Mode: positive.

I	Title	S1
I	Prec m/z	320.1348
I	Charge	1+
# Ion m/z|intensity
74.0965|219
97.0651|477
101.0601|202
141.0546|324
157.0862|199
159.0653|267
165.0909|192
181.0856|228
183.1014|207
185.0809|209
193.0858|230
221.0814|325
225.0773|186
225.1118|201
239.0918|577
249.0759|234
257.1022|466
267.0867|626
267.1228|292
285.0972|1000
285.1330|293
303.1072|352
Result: Composition C13H22NO8+; not identified further. It comes off at 3.0 min.
Peak assignments: 97.0651: C6H9O+ | 101.0601: C5H9O2+ | 141.0546: C7H9O3+ | 157.0862: C8H13O3+ | 159.0653: C7H11O4+ | 165.0909: C10H13O2+ | 181.0856: C10H13O3+ | 183.1014: C10H15O3+ | 185.0809: C9H13O4+ | 193.0858: C11H13O3+ | 221.0814: C12H13O4+ (loss of CH9NO4) | 225.0773: C11H13O5+ (loss of C2H9NO3) | 225.1118: C12H17O4+ (loss of CH5NO4) | 239.0918: C12H15O5+ (loss of CH7NO3) | 249.0759: C13H13O5+ (loss of H9NO3) | 257.1022: C12H17O6+ (loss of CH5NO2) | 267.0867: C13H15O6+ (loss of 2 H2O + NH3) | 285.0972: C13H17O7+ (loss of H2O + NH3) | 303.1072: C13H19O8+ (loss of NH3)

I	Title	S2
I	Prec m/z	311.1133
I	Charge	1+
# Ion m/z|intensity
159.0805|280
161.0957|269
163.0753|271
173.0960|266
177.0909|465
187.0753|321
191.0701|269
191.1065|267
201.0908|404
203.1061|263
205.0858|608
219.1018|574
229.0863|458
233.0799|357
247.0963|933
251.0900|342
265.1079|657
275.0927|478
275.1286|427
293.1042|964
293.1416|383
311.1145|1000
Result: Composition C15H19O7+; not identified further. It comes off at 3.2 min.
Peak assignments: 159.0805: C11H11O+ | 161.0957: C11H13O+ | 163.0753: C10H11O2+ | 173.0960: C12H13O+ | 177.0909: C11H13O2+ | 187.0753: C12H11O2+ | 191.0701: C11H11O3+ | 191.1065: C12H15O2+ | 201.0908: C13H13O2+ | 203.1061: C13H15O2+ | 205.0858: C12H13O3+ | 219.1018: C13H15O3+ (loss of C2H4O4) | 229.0863: C14H13O3+ (loss of CH6O4) | 233.0799: C13H13O4+ (loss of C2H6O3) | 247.0963: C14H15O4+ (loss of CH2O2 + H2O) | 251.0900: C13H15O5+ (loss of C2H4O2) | 265.1079: C14H17O5+ (loss of CH2O2) | 275.0927: C15H15O5+ (loss of 2 H2O) | 293.1042: C15H17O6+ (loss of H2O) | 311.1145: C15H19O7+ (precursor)

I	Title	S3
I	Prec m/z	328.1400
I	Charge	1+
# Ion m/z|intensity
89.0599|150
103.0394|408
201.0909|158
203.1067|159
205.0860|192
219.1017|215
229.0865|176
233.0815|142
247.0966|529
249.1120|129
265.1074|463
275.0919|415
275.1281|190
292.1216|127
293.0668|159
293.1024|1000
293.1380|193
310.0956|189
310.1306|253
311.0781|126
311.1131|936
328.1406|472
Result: Composition C15H22NO7+; not identified further. It comes off at 3.2 min.
Peak assignments: 89.0599: C4H9O2+ | 103.0394: C4H7O3+ | 201.0909: C13H13O2+ | 203.1067: C13H15O2+ | 205.0860: C12H13O3+ | 219.1017: C13H15O3+ | 229.0865: C14H13O3+ (loss of CH9NO4) | 233.0815: C13H13O4+ (loss of C2H9NO3) | 247.0966: C14H15O4+ (loss of CH7NO3) | 249.1120: C14H17O4+ (loss of CH5NO3) | 265.1074: C14H17O5+ (loss of CH5NO2) | 275.0919: C15H15O5+ (loss of 2 H2O + NH3) | 293.1024: C15H17O6+ (loss of H2O + NH3) | 310.1306: C15H20NO6+ (loss of H2O) | 311.1131: C15H19O7+ (loss of NH3) | 328.1406: C15H22NO7+ (precursor)

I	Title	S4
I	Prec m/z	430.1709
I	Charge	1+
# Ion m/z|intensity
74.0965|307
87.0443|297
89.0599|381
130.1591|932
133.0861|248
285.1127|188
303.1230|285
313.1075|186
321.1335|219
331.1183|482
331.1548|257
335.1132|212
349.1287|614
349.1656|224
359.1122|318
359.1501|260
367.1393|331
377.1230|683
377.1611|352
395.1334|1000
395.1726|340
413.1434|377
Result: Composition C19H28NO10+; not identified further. It comes off at 3.5 min.
Peak assignments: 87.0443: C4H7O2+ | 89.0599: C4H9O2+ | 285.1127: C17H17O4+ | 303.1230: C17H19O5+ | 313.1075: C18H17O5+ | 321.1335: C17H21O6+ | 331.1183: C18H19O6+ (loss of CH9NO4) | 335.1132: C17H19O7+ (loss of C2H9NO3) | 349.1287: C18H21O7+ (loss of CH7NO3) | 359.1122: C19H19O7+ (loss of H9NO3) | 367.1393: C18H23O8+ (loss of CH5NO2) | 377.1230: C19H21O8+ (loss of 2 H2O + NH3) | 395.1334: C19H23O9+ (loss of H2O + NH3) | 413.1434: C19H25O10+ (loss of NH3)

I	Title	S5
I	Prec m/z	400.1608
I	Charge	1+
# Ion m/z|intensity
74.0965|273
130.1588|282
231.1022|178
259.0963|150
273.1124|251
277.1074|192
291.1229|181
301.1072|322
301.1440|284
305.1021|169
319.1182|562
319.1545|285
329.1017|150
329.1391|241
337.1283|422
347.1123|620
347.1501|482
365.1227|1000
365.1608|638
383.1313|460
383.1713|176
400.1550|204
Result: Composition C18H26NO9+; not identified further. It comes off at 3.6 min.
Peak assignments: 231.1022: C14H15O3+ | 259.0963: C15H15O4+ | 273.1124: C16H17O4+ | 277.1074: C15H17O5+ | 291.1229: C16H19O5+ | 301.1072: C17H17O5+ (loss of CH9NO4) | 305.1021: C16H17O6+ (loss of C2H9NO3) | 319.1182: C17H19O6+ (loss of CH7NO3) | 329.1017: C18H17O6+ (loss of H9NO3) | 337.1283: C17H21O7+ (loss of CH5NO2) | 347.1123: C18H19O7+ (loss of 2 H2O + NH3) | 365.1227: C18H21O8+ (loss of H2O + NH3)

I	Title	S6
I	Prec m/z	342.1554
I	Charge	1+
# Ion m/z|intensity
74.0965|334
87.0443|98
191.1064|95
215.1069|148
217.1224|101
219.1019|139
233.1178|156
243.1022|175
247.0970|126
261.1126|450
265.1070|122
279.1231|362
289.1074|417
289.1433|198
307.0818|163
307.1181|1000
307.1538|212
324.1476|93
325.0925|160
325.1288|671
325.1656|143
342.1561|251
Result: Composition C16H24NO7+; not identified further. It comes off at 3.6 min.
Peak assignments: 87.0443: C4H7O2+ | 191.1064: C12H15O2+ | 215.1069: C14H15O2+ | 217.1224: C14H17O2+ | 219.1019: C13H15O3+ | 233.1178: C14H17O3+ | 243.1022: C15H15O3+ (loss of CH9NO4) | 247.0970: C14H15O4+ (loss of C2H9NO3) | 261.1126: C15H17O4+ (loss of CH7NO3) | 265.1070: C14H17O5+ (loss of C2H7NO2) | 279.1231: C15H19O5+ (loss of CH5NO2) | 289.1074: C16H17O5+ (loss of 2 H2O + NH3) | 307.1181: C16H19O6+ (loss of H2O + NH3) | 325.1288: C16H21O7+ (loss of NH3) | 342.1561: C16H24NO7+ (precursor)

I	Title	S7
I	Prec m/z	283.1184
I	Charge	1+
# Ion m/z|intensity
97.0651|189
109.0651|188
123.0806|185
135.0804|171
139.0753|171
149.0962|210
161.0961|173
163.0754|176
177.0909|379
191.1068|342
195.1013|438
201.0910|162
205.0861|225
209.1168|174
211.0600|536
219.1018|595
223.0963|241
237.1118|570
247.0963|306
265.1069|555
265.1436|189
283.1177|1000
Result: C14H19O6+; most likely C14H18O6 as [M+H]+. No structure assigned. It comes off at 3.6 min.
Peak assignments: 97.0651: C6H9O+ | 109.0651: C7H9O+ | 123.0806: C8H11O+ | 135.0804: C9H11O+ | 139.0753: C8H11O2+ | 149.0962: C10H13O+ | 161.0961: C11H13O+ | 163.0754: C10H11O2+ | 177.0909: C11H13O2+ | 191.1068: C12H15O2+ (loss of C2H4O4) | 195.1013: C11H15O3+ (loss of C3H4O3) | 201.0910: C13H13O2+ (loss of CH6O4) | 205.0861: C12H13O3+ (loss of C2H6O3) | 209.1168: C12H17O3+ (loss of C2H2O3) | 211.0600: C10H11O5+ (loss of C4H8O) | 219.1018: C13H15O3+ (loss of CH2O2 + H2O) | 223.0963: C12H15O4+ (loss of C2H4O2) | 237.1118: C13H17O4+ (loss of CH2O2) | 247.0963: C14H15O4+ (loss of 2 H2O) | 265.1069: C14H17O5+ (loss of H2O) | 283.1177: C14H19O6+ (precursor)
Possible structures for C14H18O6 [M+H]+ (probability): 0.41 CC1CCC2C(=O)C(=O)OC3OC4(C)CCC1C32OO4 | 0.03 CC1C(=O)OC2OC3(C)CCC4CC(=O)CC1C42OO3 | 0.56 none of these

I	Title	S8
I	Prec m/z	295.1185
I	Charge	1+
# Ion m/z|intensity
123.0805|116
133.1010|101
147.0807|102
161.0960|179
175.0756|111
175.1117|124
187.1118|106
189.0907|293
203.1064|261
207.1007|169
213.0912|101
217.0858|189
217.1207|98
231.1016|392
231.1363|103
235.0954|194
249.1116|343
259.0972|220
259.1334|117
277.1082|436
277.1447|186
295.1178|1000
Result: Composition C15H19O6+; not identified further. It comes off at 3.6 min.
Peak assignments: 123.0805: C8H11O+ | 147.0807: C10H11O+ | 161.0960: C11H13O+ | 175.0756: C11H11O2+ | 175.1117: C12H15O+ | 187.1118: C13H15O+ | 189.0907: C12H13O2+ | 203.1064: C13H15O2+ (loss of C2H4O4) | 207.1007: C12H15O3+ (loss of C3H4O3) | 213.0912: C14H13O2+ (loss of CH6O4) | 217.0858: C13H13O3+ (loss of C2H6O3) | 231.1016: C14H15O3+ (loss of CH2O2 + H2O) | 235.0954: C13H15O4+ (loss of C2H4O2) | 249.1116: C14H17O4+ (loss of CH2O2) | 259.0972: C15H15O4+ (loss of 2 H2O) | 277.1082: C15H17O5+ (loss of H2O) | 295.1178: C15H19O6+ (precursor)

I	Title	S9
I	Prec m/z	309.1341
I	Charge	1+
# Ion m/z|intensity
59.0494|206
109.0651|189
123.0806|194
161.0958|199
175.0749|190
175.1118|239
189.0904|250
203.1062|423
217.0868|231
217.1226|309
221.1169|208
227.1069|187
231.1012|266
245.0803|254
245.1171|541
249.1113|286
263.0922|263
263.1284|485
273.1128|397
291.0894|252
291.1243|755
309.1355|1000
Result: Composition C16H21O6+; not identified further. It comes off at 3.6 min.
Peak assignments: 59.0494: C3H7O+ | 109.0651: C7H9O+ | 123.0806: C8H11O+ | 161.0958: C11H13O+ | 175.0749: C11H11O2+ | 175.1118: C12H15O+ | 189.0904: C12H13O2+ | 203.1062: C13H15O2+ | 217.0868: C13H13O3+ (loss of C3H8O3) | 217.1226: C14H17O2+ (loss of C2H4O4) | 221.1169: C13H17O3+ (loss of C3H4O3) | 227.1069: C15H15O2+ (loss of CH6O4) | 231.1012: C14H15O3+ (loss of C2H6O3) | 245.0803: C14H13O4+ (loss of C2H8O2) | 245.1171: C15H17O3+ (loss of CH2O2 + H2O) | 249.1113: C14H17O4+ (loss of C2H4O2) | 263.0922: C14H15O5+ (loss of C2H6O) | 263.1284: C15H19O4+ (loss of CH2O2) | 273.1128: C16H17O4+ (loss of 2 H2O) | 291.1243: C16H19O5+ (loss of H2O) | 309.1355: C16H21O6+ (precursor)

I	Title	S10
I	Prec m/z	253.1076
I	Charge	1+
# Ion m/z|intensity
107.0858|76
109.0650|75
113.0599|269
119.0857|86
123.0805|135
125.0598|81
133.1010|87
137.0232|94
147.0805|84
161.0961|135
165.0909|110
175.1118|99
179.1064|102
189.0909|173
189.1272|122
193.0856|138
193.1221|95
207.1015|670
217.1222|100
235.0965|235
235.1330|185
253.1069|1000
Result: Composition C13H17O5+; not identified further. Possibly formed in the source. It comes off at 3.9 min.
Peak assignments: 107.0858: C8H11+ | 109.0650: C7H9O+ | 113.0599: C6H9O2+ | 119.0857: C9H11+ | 123.0805: C8H11O+ | 125.0598: C7H9O2+ | 137.0232: C7H5O3+ | 147.0805: C10H11O+ | 161.0961: C11H13O+ (loss of C2H4O4) | 165.0909: C10H13O2+ (loss of C3H4O3) | 175.1118: C12H15O+ (loss of CH2O4) | 179.1064: C11H15O2+ (loss of C2H2O3) | 189.0909: C12H13O2+ (loss of CH2O2 + H2O) | 193.0856: C11H13O3+ (loss of C2H4O2) | 207.1015: C12H15O3+ (loss of CH2O2) | 235.0965: C13H15O4+ (loss of H2O) | 253.1069: C13H17O5+ (precursor)

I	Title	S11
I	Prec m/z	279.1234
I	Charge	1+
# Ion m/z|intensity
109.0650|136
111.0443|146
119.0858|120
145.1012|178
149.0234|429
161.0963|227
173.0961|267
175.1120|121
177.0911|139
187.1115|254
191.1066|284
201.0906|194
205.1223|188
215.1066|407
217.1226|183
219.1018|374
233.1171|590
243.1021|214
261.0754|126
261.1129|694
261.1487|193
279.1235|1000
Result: Composition C15H19O5+; not identified further. It comes off at 4.0 min.
Peak assignments: 109.0650: C7H9O+ | 111.0443: C6H7O2+ | 119.0858: C9H11+ | 145.1012: C11H13+ | 149.0234: C8H5O3+ | 161.0963: C11H13O+ | 173.0961: C12H13O+ | 175.1120: C12H15O+ | 177.0911: C11H13O2+ | 187.1115: C13H15O+ (loss of C2H4O4) | 191.1066: C12H15O2+ (loss of C3H4O3) | 201.0906: C13H13O2+ (loss of C2H6O3) | 205.1223: C13H17O2+ (loss of C2H2O3) | 215.1066: C14H15O2+ (loss of CH2O2 + H2O) | 217.1226: C14H17O2+ (loss of CH2O3) | 219.1018: C13H15O3+ (loss of C2H4O2) | 233.1171: C14H17O3+ (loss of CH2O2) | 243.1021: C15H15O3+ (loss of 2 H2O) | 261.1129: C15H17O4+ (loss of H2O) | 279.1235: C15H19O5+ (precursor)

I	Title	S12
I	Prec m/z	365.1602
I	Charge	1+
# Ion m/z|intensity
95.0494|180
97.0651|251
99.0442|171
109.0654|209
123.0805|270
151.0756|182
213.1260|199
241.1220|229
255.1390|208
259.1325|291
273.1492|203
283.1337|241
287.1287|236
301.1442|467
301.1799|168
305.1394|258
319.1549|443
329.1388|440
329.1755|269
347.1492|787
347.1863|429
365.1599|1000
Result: Composition C19H25O7+; not identified further. It comes off at 4.2 min.
Peak assignments: 95.0494: C6H7O+ | 97.0651: C6H9O+ | 99.0442: C5H7O2+ | 109.0654: C7H9O+ | 123.0805: C8H11O+ | 151.0756: C9H11O2+ | 241.1220: C16H17O2+ | 255.1390: C17H19O2+ | 259.1325: C16H19O3+ | 273.1492: C17H21O3+ (loss of C2H4O4) | 283.1337: C18H19O3+ (loss of CH6O4) | 287.1287: C17H19O4+ (loss of C2H6O3) | 301.1442: C18H21O4+ (loss of CH2O2 + H2O) | 305.1394: C17H21O5+ (loss of C2H4O2) | 319.1549: C18H23O5+ (loss of CH2O2) | 329.1388: C19H21O5+ (loss of 2 H2O) | 347.1492: C19H23O6+ (loss of H2O) | 365.1599: C19H25O7+ (precursor)

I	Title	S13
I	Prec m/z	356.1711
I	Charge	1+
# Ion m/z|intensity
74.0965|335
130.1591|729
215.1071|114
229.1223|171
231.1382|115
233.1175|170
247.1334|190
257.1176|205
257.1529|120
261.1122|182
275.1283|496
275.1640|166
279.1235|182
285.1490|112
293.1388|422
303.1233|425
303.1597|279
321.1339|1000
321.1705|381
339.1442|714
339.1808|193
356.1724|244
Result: Composition C17H26NO7+; not identified further. It comes off at 4.2 min.
Peak assignments: 215.1071: C14H15O2+ | 229.1223: C15H17O2+ | 231.1382: C15H19O2+ | 233.1175: C14H17O3+ | 247.1334: C15H19O3+ | 257.1176: C16H17O3+ (loss of CH9NO4) | 261.1122: C15H17O4+ (loss of C2H9NO3) | 275.1283: C16H19O4+ (loss of CH7NO3) | 279.1235: C15H19O5+ (loss of C2H7NO2) | 293.1388: C16H21O5+ (loss of CH5NO2) | 303.1233: C17H19O5+ (loss of 2 H2O + NH3) | 321.1339: C17H21O6+ (loss of H2O + NH3) | 339.1442: C17H23O7+ (loss of NH3) | 356.1724: C17H26NO7+ (precursor)

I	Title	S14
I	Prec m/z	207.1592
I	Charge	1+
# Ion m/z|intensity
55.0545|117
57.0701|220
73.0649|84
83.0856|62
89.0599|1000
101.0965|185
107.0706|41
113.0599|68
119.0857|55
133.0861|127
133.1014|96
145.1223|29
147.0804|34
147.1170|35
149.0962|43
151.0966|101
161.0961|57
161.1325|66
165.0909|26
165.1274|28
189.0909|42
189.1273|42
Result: Composition C10H23O4+; not identified further. It comes off at 4.3 min.
Peak assignments: 55.0545: C4H7+ | 57.0701: C4H9+ | 73.0649: C4H9O+ | 83.0856: C6H11+ | 89.0599: C4H9O2+ | 101.0965: C6H13O+ | 107.0706: C4H11O3+ | 113.0599: C6H9O2+ (loss of C4H14O2) | 119.0857: C9H11+ (loss of CH12O4) | 151.0966: C6H15O4+ (loss of C4H8)

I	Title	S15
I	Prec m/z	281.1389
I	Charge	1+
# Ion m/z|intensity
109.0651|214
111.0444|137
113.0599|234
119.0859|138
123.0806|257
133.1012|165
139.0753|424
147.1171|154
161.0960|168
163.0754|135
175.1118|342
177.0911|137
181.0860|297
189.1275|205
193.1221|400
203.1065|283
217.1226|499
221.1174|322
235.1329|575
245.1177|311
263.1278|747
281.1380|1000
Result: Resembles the [M+H]+ spectrum of a known compound (CC1C(=O)OC2C3=C(CO)C(=O)C=CC3(C)CCC12, m/z 263.1278); the precursor differs by +H2O. Ion formula C15H21O5+. The formula is firmer than the structure. It comes off at 4.3 min.
Peak assignments: 109.0651: C7H9O+ | 113.0599: C6H9O2+ | 119.0859: C9H11+ | 123.0806: C8H11O+ | 139.0753: C8H11O2+ | 147.1171: C11H15+ | 161.0960: C11H13O+ | 163.0754: C10H11O2+ | 175.1118: C12H15O+ | 177.0911: C11H13O2+ | 189.1275: C13H17O+ (loss of C2H4O4) | 193.1221: C12H17O2+ (loss of C3H4O3) | 203.1065: C13H15O2+ (loss of C2H6O3) | 217.1226: C14H17O2+ (loss of CH2O2 + H2O) | 221.1174: C13H17O3+ (loss of C2H4O2) | 235.1329: C14H19O3+ (loss of CH2O2) | 245.1177: C15H17O3+ (loss of 2 H2O) | 263.1278: C15H19O4+ (loss of H2O) | 281.1380: C15H21O5+ (precursor)

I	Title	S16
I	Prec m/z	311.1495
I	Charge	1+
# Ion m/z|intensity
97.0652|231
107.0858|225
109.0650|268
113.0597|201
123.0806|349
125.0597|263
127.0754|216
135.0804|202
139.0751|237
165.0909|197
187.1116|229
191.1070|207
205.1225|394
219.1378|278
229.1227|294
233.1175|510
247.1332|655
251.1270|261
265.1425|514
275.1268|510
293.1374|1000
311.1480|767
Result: Composition C16H23O6+; not identified further. It comes off at 4.4 min.
Peak assignments: 97.0652: C6H9O+ | 107.0858: C8H11+ | 109.0650: C7H9O+ | 113.0597: C6H9O2+ | 123.0806: C8H11O+ | 125.0597: C7H9O2+ | 127.0754: C7H11O2+ | 135.0804: C9H11O+ | 139.0751: C8H11O2+ | 165.0909: C10H13O2+ | 187.1116: C13H15O+ | 191.1070: C12H15O2+ | 205.1225: C13H17O2+ | 219.1378: C14H19O2+ (loss of C2H4O4) | 229.1227: C15H17O2+ (loss of CH6O4) | 233.1175: C14H17O3+ (loss of C2H6O3) | 247.1332: C15H19O3+ (loss of CH2O2 + H2O) | 251.1270: C14H19O4+ (loss of C2H4O2) | 265.1425: C15H21O4+ (loss of CH2O2) | 275.1268: C16H19O4+ (loss of 2 H2O) | 293.1374: C16H21O5+ (loss of H2O) | 311.1480: C16H23O6+ (precursor)

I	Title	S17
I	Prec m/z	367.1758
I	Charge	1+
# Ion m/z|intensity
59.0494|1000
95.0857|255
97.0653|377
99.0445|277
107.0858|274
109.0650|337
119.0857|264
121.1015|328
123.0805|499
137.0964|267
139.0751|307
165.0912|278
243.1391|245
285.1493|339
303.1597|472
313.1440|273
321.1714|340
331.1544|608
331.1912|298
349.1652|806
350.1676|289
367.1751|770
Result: Composition C19H27O7+; not identified further. It comes off at 4.7 min.
Peak assignments: 59.0494: C3H7O+ | 95.0857: C7H11+ | 97.0653: C6H9O+ | 99.0445: C5H7O2+ | 107.0858: C8H11+ | 109.0650: C7H9O+ | 119.0857: C9H11+ | 121.1015: C9H13+ | 123.0805: C8H11O+ | 137.0964: C9H13O+ | 139.0751: C8H11O2+ | 165.0912: C10H13O2+ | 243.1391: C16H19O2+ | 285.1493: C18H21O3+ (loss of CH6O4) | 303.1597: C18H23O4+ (loss of CH2O2 + H2O) | 313.1440: C19H21O4+ (loss of 3 H2O) | 321.1714: C18H25O5+ (loss of CH2O2) | 331.1544: C19H23O5+ (loss of 2 H2O) | 349.1652: C19H25O6+ (loss of H2O) | 367.1751: C19H27O7+ (precursor)

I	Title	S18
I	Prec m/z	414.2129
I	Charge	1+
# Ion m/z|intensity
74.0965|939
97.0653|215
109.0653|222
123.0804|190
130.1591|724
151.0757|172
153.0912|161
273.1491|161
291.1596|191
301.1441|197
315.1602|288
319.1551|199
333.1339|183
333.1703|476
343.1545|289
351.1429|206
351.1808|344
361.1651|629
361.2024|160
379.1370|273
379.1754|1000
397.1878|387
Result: Composition C20H32NO8+; not identified further. It comes off at 4.7 min.
Peak assignments: 97.0653: C6H9O+ | 109.0653: C7H9O+ | 123.0804: C8H11O+ | 151.0757: C9H11O2+ | 153.0912: C9H13O2+ | 273.1491: C17H21O3+ | 291.1596: C17H23O4+ | 301.1441: C18H21O4+ | 315.1602: C19H23O4+ (loss of CH9NO4) | 319.1551: C18H23O5+ (loss of C2H9NO3) | 333.1339: C18H21O6+ (loss of C2H11NO2) | 333.1703: C19H25O5+ (loss of CH7NO3) | 343.1545: C20H23O5+ (loss of H9NO3) | 351.1429: C18H23O7+ (loss of C2H9NO) | 351.1808: C19H27O6+ (loss of CH5NO2) | 361.1651: C20H25O6+ (loss of 2 H2O + NH3) | 379.1754: C20H27O7+ (loss of H2O + NH3) | 397.1878: C20H29O8+ (loss of NH3)

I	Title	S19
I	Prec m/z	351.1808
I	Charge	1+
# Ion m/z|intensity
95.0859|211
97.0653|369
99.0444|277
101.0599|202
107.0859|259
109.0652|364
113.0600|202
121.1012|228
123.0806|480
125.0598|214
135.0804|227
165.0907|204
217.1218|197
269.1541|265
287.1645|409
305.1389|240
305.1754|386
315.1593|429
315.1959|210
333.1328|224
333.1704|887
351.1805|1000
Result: C19H27O6+; most likely C19H26O6 as [M+H]+. No structure assigned. It comes off at 4.8 min.
Peak assignments: 95.0859: C7H11+ | 97.0653: C6H9O+ | 99.0444: C5H7O2+ | 101.0599: C5H9O2+ | 107.0859: C8H11+ | 109.0652: C7H9O+ | 113.0600: C6H9O2+ | 121.1012: C9H13+ | 123.0806: C8H11O+ | 125.0598: C7H9O2+ | 135.0804: C9H11O+ | 165.0907: C10H13O2+ | 217.1218: C14H17O2+ | 269.1541: C18H21O2+ (loss of CH6O4) | 287.1645: C18H23O3+ (loss of CH2O2 + H2O) | 305.1389: C17H21O5+ (loss of C2H6O) | 305.1754: C18H25O4+ (loss of CH2O2) | 315.1593: C19H23O4+ (loss of 2 H2O) | 333.1704: C19H25O5+ (loss of H2O) | 351.1805: C19H27O6+ (precursor)

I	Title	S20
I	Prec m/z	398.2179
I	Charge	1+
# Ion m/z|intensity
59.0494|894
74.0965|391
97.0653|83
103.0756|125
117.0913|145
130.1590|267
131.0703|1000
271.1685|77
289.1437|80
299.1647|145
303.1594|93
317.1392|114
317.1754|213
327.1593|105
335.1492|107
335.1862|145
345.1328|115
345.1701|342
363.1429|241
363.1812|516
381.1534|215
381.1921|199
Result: Composition C20H32NO7+; not identified further. It comes off at 4.8 min.
Peak assignments: 59.0494: C3H7O+ | 97.0653: C6H9O+ | 103.0756: C5H11O2+ | 117.0913: C6H13O2+ | 131.0703: C6H11O3+ | 271.1685: C18H23O2+ | 289.1437: C17H21O4+ | 299.1647: C19H23O3+ (loss of CH9NO4) | 303.1594: C18H23O4+ (loss of C2H9NO3) | 317.1392: C18H21O5+ (loss of C2H11NO2) | 317.1754: C19H25O4+ (loss of CH7NO3) | 327.1593: C20H23O4+ (loss of H9NO3) | 335.1492: C18H23O6+ (loss of C2H9NO) | 335.1862: C19H27O5+ (loss of CH5NO2) | 345.1701: C20H25O5+ (loss of 2 H2O + NH3) | 363.1812: C20H27O6+ (loss of H2O + NH3) | 381.1921: C20H29O7+ (loss of NH3)

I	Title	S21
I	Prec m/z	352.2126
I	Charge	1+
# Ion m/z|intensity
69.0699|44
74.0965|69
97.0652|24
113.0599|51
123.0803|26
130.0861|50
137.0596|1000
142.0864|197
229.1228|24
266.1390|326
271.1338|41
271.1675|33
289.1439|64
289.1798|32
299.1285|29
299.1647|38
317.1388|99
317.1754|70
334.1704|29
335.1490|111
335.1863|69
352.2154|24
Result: Composition C19H30NO5+; not identified further. It comes off at 4.9 min.
Peak assignments: 69.0699: C5H9+ | 74.0965: C4H12N+ | 113.0599: C6H9O2+ | 130.0861: C6H12NO2+ | 137.0596: C8H9O2+ | 142.0864: C7H12NO2+ | 266.1390: C14H20NO4+ (loss of C5H10O) | 271.1338: C17H19O3+ (loss of C2H11NO2) | 289.1439: C17H21O4+ (loss of C2H9NO) | 317.1754: C19H25O4+ (loss of H2O + NH3) | 335.1863: C19H27O5+ (loss of NH3) | 352.2154: C19H30NO5+ (precursor)

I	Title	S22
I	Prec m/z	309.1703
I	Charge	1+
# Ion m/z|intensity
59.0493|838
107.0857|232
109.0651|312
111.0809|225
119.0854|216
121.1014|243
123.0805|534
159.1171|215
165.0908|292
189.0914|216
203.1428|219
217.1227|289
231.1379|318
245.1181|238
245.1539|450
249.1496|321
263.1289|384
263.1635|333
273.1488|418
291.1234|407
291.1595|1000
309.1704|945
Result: Composition C17H25O5+; not identified further. It comes off at 4.9 min.
Peak assignments: 59.0493: C3H7O+ | 107.0857: C8H11+ | 109.0651: C7H9O+ | 111.0809: C7H11O+ | 119.0854: C9H11+ | 121.1014: C9H13+ | 123.0805: C8H11O+ | 159.1171: C12H15+ | 165.0908: C10H13O2+ | 189.0914: C12H13O2+ | 203.1428: C14H19O+ | 217.1227: C14H17O2+ (loss of C3H8O3) | 231.1379: C15H19O2+ (loss of C2H6O3) | 245.1181: C15H17O3+ (loss of C2H8O2) | 245.1539: C16H21O2+ (loss of CH2O2 + H2O) | 249.1496: C15H21O3+ (loss of C2H4O2) | 263.1289: C15H19O4+ (loss of C2H6O) | 263.1635: C16H23O3+ (loss of CH2O2) | 273.1488: C17H21O3+ (loss of 2 H2O) | 291.1595: C17H23O4+ (loss of H2O) | 309.1704: C17H25O5+ (precursor)

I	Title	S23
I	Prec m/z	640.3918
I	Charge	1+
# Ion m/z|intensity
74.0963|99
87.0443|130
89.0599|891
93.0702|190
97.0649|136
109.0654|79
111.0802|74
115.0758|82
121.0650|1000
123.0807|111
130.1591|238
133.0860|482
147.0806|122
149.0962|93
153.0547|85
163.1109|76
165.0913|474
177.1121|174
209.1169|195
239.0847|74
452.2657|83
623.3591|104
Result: Composition C30H58NO13+; not identified further. It comes off at 5.2 min.
Peak assignments: 87.0443: C4H7O2+ | 89.0599: C4H9O2+ | 93.0702: C7H9+ | 97.0649: C6H9O+ | 109.0654: C7H9O+ | 111.0802: C7H11O+ | 115.0758: C6H11O2+ | 121.0650: C8H9O+ | 123.0807: C8H11O+ | 147.0806: C10H11O+ | 149.0962: C10H13O+ | 153.0547: C8H9O3+ | 163.1109: C11H15O+ | 165.0913: C10H13O2+ | 177.1121: C8H17O4+ | 209.1169: C12H17O3+ | 239.0847: C19H11+

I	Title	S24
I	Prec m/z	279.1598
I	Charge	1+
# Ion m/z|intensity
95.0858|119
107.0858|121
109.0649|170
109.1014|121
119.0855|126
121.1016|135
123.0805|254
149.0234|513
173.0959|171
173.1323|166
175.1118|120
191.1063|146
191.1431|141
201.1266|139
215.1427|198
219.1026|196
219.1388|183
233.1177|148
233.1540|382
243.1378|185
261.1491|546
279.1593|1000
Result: Level 3: related to the [M+H-H2O]+ ion of artemisinin, CC1CCC2C(C)C(=O)OC3OC4(C)CCC1C32OO4, with +CH2 (+14.0157 Da). That gives C16H23O4+. The link is tentative. It comes off at 5.2 min.
Peak assignments: 95.0858: C7H11+ | 107.0858: C8H11+ | 109.0649: C7H9O+ | 109.1014: C8H13+ | 119.0855: C9H11+ | 121.1016: C9H13+ | 123.0805: C8H11O+ | 173.0959: C12H13O+ | 173.1323: C13H17+ | 175.1118: C12H15O+ | 191.1063: C12H15O2+ (loss of C4H8O2) | 191.1431: C13H19O+ (loss of C3H4O3) | 201.1266: C14H17O+ (loss of C2H6O3) | 215.1427: C15H19O+ (loss of CH2O2 + H2O) | 219.1388: C14H19O2+ (loss of C2H4O2) | 233.1540: C15H21O2+ (loss of CH2O2) | 243.1378: C16H19O2+ (loss of 2 H2O) | 261.1491: C16H21O3+ (loss of H2O) | 279.1593: C16H23O4+ (precursor)

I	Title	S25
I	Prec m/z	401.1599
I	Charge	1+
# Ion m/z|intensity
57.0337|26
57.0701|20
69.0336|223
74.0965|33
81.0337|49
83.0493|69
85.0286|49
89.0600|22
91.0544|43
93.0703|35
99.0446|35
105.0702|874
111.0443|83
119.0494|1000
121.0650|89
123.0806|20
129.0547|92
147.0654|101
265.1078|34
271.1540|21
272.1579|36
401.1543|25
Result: C22H25O7+; most likely C22H24O7 as [M+H]+. No structure assigned. It comes off at 5.4 min.
Peak assignments: 69.0336: C4H5O+ | 81.0337: C5H5O+ | 83.0493: C5H7O+ | 85.0286: C4H5O2+ | 91.0544: C7H7+ | 105.0702: C8H9+ | 111.0443: C6H7O2+ | 119.0494: C8H7O+ | 121.0650: C8H9O+ | 129.0547: C6H9O3+ | 147.0654: C6H11O4+
Possible structures for C22H24O7 [M+H]+ (probability): 0.07 Cc1ccc(C(=O)OC2OC3COC(c4ccc(C)cc4)OC3C(O)C2O)cc1 | 0.06 Cc1ccc(C2OC3COC(c4ccc(C=O)cc4)OC3C(C(O)CO)O2)cc1 (in silico) | 0.87 none of these

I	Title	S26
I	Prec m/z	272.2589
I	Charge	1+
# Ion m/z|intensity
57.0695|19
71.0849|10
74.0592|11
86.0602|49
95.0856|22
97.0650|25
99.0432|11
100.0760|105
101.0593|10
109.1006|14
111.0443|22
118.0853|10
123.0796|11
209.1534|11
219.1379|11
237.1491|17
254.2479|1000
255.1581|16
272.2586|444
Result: C16H34NO2+; most likely C16H33NO2 as [M+H]+. No structure assigned. It comes off at 5.7 min.
Peak assignments: 86.0602: C4H8NO+ | 100.0760: C5H10NO+ | 254.2479: C16H32NO+ (loss of H2O) | 272.2586: C16H34NO2+ (precursor)
Possible structures for C16H33NO2 [M+H]+ (probability): 0.11 CCCCCCCCCCCCN1CCOC(O)C1 (in silico) | 0.89 none of these

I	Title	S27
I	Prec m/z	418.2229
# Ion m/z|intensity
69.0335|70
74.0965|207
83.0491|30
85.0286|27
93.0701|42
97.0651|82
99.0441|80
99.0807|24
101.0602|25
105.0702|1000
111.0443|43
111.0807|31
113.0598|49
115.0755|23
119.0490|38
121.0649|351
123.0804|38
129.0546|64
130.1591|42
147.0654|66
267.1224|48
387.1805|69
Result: Not annotated. It comes off at 6.4 min.

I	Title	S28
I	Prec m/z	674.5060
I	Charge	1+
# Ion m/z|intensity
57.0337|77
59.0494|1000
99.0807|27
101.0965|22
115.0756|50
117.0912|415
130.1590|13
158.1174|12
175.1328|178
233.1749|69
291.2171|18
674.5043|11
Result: [M+NH4]+ of C33H68O12: PPG (11), CC(O)COC(C)COC(C)COC(C)COC(C)COC(C)COC(C)COC(C)COC(C)COC(C)COC(C)CO. Likely class: Organooxygen compounds. It comes off at 7.0 min.
Peak assignments: 57.0337: C3H5O+ | 59.0494: C3H7O+ | 115.0756: C6H11O2+ | 117.0912: C6H13O2+ | 175.1328: C9H19O3+ | 233.1749: C12H25O4+ | 674.5043: C33H72NO12+ (precursor)
Possible structures for C33H68O12 [M+NH4]+ (probability): 0.94 PPG (11), CC(O)COC(C)COC(C)COC(C)COC(C)COC(C)COC(C)COC(C)COC(C)COC(C)COC(C)CO | 0.06 none of these

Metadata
Source given for the study: Cyanobacteria
Mass spectrometer: Q Exactive
Study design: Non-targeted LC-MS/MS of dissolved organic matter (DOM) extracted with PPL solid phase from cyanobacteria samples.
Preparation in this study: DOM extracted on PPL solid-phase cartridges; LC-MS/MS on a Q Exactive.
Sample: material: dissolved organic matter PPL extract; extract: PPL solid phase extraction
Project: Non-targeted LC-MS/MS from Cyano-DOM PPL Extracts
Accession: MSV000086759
